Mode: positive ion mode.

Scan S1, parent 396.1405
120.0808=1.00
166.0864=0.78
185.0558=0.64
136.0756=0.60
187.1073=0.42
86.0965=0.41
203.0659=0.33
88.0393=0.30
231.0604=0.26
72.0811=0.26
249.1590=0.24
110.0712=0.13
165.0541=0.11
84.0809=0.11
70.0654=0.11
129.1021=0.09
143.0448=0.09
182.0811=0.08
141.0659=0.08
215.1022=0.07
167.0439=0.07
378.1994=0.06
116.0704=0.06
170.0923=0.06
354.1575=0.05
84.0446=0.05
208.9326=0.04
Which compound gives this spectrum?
C17H22N3O8+; most likely C17H21N3O8 as [M+H]+. No structure assigned. Retention 75 s.
Candidates for C17H21N3O8 [M+H]+, with the chance of each: Asp-Asp-Phe, NC(CC(=O)O)C(=O)NC(CC(=O)O)C(=O)NC(Cc1ccccc1)C(=O)O, p=44%; none of these, p=56%

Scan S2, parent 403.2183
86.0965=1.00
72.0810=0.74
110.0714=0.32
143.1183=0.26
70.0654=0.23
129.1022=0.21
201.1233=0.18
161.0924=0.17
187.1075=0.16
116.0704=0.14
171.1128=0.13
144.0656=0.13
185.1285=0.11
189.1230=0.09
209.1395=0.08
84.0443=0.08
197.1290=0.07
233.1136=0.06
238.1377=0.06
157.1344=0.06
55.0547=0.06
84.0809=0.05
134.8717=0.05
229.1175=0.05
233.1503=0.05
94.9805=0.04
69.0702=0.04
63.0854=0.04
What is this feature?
C17H31N4O7+; most likely C17H30N4O7 as [M+H]+. No structure assigned. Retention 75 s.
Candidates for C17H30N4O7 [M+H]+, with the chance of each: CC(C)CC(NC(=O)CN)C(=O)NC(C(=O)NC(CC(=O)O)C(=O)O)C(C)C (in silico), p=7%; CCC(C)C(NC(=O)CN)C(=O)NC(C(=O)NC(CC(=O)O)C(=O)O)C(C)C (in silico), p=4%; none of these, p=89%

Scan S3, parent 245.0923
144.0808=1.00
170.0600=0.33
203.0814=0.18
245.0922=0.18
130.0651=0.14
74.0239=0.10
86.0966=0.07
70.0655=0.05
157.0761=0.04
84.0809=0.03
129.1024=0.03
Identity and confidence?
Tentative composition C13H13N2O3+. Another ion of the same compound would help confirm this. Retention 75 s.

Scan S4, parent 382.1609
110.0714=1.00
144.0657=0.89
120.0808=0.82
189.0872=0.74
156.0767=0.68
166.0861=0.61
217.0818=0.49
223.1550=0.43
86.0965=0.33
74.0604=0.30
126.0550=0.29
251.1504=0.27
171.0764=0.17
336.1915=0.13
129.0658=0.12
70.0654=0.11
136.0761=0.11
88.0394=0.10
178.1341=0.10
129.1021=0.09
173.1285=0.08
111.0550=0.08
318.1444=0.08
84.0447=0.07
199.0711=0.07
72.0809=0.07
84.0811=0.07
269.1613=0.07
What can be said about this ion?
C17H24N3O7+; most likely C17H23N3O7 as [M+H]+. No structure assigned. Retention 75 s.
Candidates for C17H23N3O7 [M+H]+, with the chance of each: Asp-Thr-Phe, CC(O)C(NC(=O)C(N)CC(=O)O)C(=O)NC(Cc1ccccc1)C(=O)O, p=9%; Ser-Glu-Phe, NC(CO)C(=O)NC(CCC(=O)O)C(=O)NC(Cc1ccccc1)C(=O)O, p=7%; Glu-Ser-Phe, NC(CCC(=O)O)C(=O)NC(CO)C(=O)NC(Cc1ccccc1)C(=O)O, p=4%; none of these, p=80%

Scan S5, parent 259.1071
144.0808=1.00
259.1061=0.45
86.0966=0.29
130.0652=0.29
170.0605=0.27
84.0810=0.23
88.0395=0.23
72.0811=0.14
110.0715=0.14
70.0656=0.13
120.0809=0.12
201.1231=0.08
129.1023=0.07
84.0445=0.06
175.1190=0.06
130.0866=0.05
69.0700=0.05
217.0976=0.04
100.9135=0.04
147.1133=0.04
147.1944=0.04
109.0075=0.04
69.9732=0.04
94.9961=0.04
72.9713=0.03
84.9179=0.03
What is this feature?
Ion formula C14H15N2O3+; adduct and structure open. Retention 78 s.

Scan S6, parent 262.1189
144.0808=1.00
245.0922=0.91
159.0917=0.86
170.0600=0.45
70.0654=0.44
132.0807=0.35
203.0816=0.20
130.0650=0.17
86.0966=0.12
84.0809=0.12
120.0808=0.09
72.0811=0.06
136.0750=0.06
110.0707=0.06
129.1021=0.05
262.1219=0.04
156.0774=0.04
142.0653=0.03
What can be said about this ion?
Tentative: Trp-gly (C13H15N3O3, [M+H]+), NC(Cc1c[nH]c2ccccc12)C(O)=NCC(=O)O, or a close isomer. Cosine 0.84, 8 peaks. Retention 78 s.

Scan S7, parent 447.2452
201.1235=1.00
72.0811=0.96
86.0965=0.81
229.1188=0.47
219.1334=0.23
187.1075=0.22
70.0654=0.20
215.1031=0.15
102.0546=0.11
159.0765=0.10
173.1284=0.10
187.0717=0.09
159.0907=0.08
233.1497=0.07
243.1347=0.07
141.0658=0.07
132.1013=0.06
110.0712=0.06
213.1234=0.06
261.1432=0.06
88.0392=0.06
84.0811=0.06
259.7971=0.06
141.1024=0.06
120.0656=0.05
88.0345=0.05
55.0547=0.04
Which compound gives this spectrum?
C19H35N4O8+; most likely C19H34N4O8 as [M+H]+. No structure assigned. Likely class: Polypeptides. Retention 79 s.
Candidates for C19H34N4O8 [M+H]+, with the chance of each: CCC(C)C(NC(=O)C(CCC(=O)O)NC(=O)C(N)C(C)C)C(=O)NC(CO)C(=O)O (in silico), p=16%; none of these, p=84%

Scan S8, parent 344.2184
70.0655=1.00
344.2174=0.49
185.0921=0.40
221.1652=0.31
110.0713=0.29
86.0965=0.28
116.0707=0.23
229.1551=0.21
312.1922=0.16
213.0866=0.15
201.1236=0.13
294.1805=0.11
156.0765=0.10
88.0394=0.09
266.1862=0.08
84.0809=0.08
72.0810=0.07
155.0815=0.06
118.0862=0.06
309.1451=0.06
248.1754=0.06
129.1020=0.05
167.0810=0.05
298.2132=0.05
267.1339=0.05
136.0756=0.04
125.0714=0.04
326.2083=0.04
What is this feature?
C16H30N3O5+; most likely C16H29N3O5 as [M+H]+. No structure assigned. Retention 80 s.

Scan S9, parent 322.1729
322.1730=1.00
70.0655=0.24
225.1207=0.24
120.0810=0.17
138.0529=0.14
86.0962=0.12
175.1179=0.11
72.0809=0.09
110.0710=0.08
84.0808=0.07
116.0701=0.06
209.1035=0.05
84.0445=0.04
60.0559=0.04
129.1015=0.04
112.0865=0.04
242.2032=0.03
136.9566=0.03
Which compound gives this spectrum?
C14H25N3NaO4+; most likely C14H25N3O4 as [M+Na]+. No structure assigned. Retention 86 s.
Candidates for C14H25N3O4 [M+Na]+, with the chance of each: Leu-Ala-Pro, CC(C)CC(N)C(=O)NC(C)C(=O)N1CCCC1C(=O)O, p=16%; Ile-Ala-Pro, CCC(C)C(N)C(=O)NC(C)C(=O)N1CCCC1C(=O)O, p=15%; none of these, p=69%

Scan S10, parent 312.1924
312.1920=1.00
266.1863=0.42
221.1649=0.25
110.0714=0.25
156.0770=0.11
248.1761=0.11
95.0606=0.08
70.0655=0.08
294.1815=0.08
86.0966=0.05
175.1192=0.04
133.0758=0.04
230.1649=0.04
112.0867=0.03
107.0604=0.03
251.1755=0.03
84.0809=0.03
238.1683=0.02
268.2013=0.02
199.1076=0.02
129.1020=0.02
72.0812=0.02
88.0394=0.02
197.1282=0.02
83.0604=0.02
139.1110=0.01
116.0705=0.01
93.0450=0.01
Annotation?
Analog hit: a known compound | CCCCCCCCC(=O)NC(Cc1c[nH]cn1)C(=O)O | [M+H]+ | delta +15.9949 | +O. So [M+H]+ of C15H25N3O4. The link is tentative. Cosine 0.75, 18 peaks. Retention 88 s.

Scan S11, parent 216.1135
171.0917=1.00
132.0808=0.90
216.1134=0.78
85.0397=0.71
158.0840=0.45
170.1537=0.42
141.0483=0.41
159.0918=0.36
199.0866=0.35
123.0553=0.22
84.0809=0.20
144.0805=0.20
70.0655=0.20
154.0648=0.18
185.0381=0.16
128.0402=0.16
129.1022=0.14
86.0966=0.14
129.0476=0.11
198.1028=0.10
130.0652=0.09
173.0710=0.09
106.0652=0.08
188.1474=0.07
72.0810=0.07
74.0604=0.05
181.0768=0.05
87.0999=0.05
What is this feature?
Tentative composition C12H14N3O+. Retention 90 s.

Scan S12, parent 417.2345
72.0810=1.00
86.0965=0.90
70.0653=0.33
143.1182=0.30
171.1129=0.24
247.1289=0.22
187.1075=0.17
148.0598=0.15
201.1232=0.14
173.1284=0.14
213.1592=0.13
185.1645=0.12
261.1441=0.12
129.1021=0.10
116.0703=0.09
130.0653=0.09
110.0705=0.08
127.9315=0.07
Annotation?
C18H33N4O7+; most likely C18H32N4O7 as [M+H]+. No structure assigned. Likely class: Polypeptides. Retention 91 s.

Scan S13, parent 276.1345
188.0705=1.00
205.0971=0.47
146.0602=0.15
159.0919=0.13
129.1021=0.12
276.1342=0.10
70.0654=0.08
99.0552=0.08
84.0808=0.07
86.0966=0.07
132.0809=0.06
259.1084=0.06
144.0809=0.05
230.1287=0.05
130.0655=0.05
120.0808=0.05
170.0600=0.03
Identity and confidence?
Ion formula C14H18N3O3+; adduct and structure open. Possibly formed in the source. Retention 91 s.

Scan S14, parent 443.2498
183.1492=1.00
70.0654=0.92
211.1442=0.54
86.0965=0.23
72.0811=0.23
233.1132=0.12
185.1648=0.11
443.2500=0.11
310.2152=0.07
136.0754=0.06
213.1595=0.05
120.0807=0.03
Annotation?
C20H35N4O7+; most likely C20H34N4O7 as [M+H]+. No structure assigned. Retention 92 s.

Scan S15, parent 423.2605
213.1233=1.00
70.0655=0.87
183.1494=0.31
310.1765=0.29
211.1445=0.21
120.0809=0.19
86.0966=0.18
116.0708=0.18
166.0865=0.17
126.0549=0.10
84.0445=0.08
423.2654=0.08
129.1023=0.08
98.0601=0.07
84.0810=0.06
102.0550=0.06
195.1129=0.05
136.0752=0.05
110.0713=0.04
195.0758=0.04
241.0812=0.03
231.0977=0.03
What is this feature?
C21H35N4O5+; most likely C21H34N4O5 as [M+H]+. No structure assigned. Likely class: Polypeptides. Retention 95 s.
Candidates for C21H34N4O5 [M+H]+, with the chance of each: CC(C)CC(N)C(=O)N1CCCC1C(=O)N1CCCC1C(=O)N1CCCC1C(=O)O (in silico), p=12%; CCC(C)C(N)C(=O)N1CCCC1C(=O)N1CCCC1C(=O)N1CCCC1C(=O)O (in silico), p=9%; none of these, p=79%

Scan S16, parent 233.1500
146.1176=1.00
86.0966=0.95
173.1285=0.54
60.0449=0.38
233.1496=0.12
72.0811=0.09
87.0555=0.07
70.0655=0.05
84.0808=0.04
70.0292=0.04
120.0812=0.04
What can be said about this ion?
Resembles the [M+H]+ spectrum of Ser-Ile (CCC(C)C(NC(=O)C(N)CO)C(=O)O, m/z 219.1339); the precursor differs by +CH2. That gives C10H20N2O4 ([M+H]+). Probably one more CH2 (methylated form or homolog); the site is not known. The scaffold is a hypothesis. Retention 97 s.

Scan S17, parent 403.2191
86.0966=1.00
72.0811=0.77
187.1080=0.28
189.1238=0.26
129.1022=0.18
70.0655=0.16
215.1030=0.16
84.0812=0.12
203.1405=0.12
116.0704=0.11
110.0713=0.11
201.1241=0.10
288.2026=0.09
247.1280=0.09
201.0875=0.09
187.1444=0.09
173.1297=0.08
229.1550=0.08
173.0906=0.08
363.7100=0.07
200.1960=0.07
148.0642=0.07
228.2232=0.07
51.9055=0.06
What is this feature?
C17H31N4O7+; most likely C17H30N4O7 as [M+H]+. No structure assigned. Retention 98 s.

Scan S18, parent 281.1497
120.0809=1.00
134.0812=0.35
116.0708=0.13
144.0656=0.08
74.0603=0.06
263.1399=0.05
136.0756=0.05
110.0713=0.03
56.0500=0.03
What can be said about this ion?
C14H21N2O4+; most likely C14H20N2O4 as [M+H]+. No structure assigned. Likely class: Carboxylic acids and derivatives. Retention 101 s.
Candidates for C14H20N2O4 [M+H]+, with the chance of each: COC(=O)C(NC(=O)C(N)Cc1ccccc1)C(C)O (in silico), p=21%; none of these, p=79%

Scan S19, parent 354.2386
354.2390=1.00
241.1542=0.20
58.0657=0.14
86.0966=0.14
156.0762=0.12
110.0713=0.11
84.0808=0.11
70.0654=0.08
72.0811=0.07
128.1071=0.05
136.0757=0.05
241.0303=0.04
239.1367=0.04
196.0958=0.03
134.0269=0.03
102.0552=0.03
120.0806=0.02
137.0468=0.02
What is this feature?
Ion formula C18H32N3O4+; adduct and structure open. Retention 103 s.

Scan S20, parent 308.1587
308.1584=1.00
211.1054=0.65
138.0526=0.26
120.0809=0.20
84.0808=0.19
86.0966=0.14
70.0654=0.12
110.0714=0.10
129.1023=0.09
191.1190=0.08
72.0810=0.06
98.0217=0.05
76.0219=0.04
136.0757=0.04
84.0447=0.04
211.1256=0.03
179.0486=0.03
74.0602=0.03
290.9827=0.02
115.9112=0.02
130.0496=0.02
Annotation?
C13H23N3NaO4+; most likely C13H23N3O4 as [M+Na]+. No structure assigned. Retention 114 s.

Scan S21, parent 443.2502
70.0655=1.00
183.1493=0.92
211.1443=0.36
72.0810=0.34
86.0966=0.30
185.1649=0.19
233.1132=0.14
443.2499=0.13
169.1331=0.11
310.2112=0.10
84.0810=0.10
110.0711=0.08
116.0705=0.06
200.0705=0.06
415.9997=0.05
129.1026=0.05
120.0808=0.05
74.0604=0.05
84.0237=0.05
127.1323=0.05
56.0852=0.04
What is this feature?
C20H35N4O7+; most likely C20H34N4O7 as [M+H]+. No structure assigned. Likely class: Polypeptides. Retention 115 s.

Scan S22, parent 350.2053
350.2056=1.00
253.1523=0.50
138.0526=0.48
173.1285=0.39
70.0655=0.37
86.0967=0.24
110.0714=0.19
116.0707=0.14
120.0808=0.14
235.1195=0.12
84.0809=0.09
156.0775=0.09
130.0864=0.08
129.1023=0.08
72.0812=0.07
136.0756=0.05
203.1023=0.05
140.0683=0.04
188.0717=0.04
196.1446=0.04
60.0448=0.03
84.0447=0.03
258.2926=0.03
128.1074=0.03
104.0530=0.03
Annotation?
C16H29N3NaO4+; most likely C16H29N3O4 as [M+Na]+. No structure assigned. Likely class: Carboxylic acids and derivatives. Retention 116 s.
Candidates for C16H29N3O4 [M+Na]+, with the chance of each: Ile-Val-Pro, CCC(C)C(N)C(=O)NC(C(=O)N1CCCC1C(=O)O)C(C)C, p=4%; Leu-Val-Pro, CC(C)CC(N)C(=O)NC(C(=O)N1CCCC1C(=O)O)C(C)C, p=3%; Val-Ile-Pro, CCC(C)C(NC(=O)C(N)C(C)C)C(=O)N1CCCC1C(=O)O, p=3%; none of these, p=90%

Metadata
Source given for the study: environmental samples
MS platform: Q Exactive
Preparation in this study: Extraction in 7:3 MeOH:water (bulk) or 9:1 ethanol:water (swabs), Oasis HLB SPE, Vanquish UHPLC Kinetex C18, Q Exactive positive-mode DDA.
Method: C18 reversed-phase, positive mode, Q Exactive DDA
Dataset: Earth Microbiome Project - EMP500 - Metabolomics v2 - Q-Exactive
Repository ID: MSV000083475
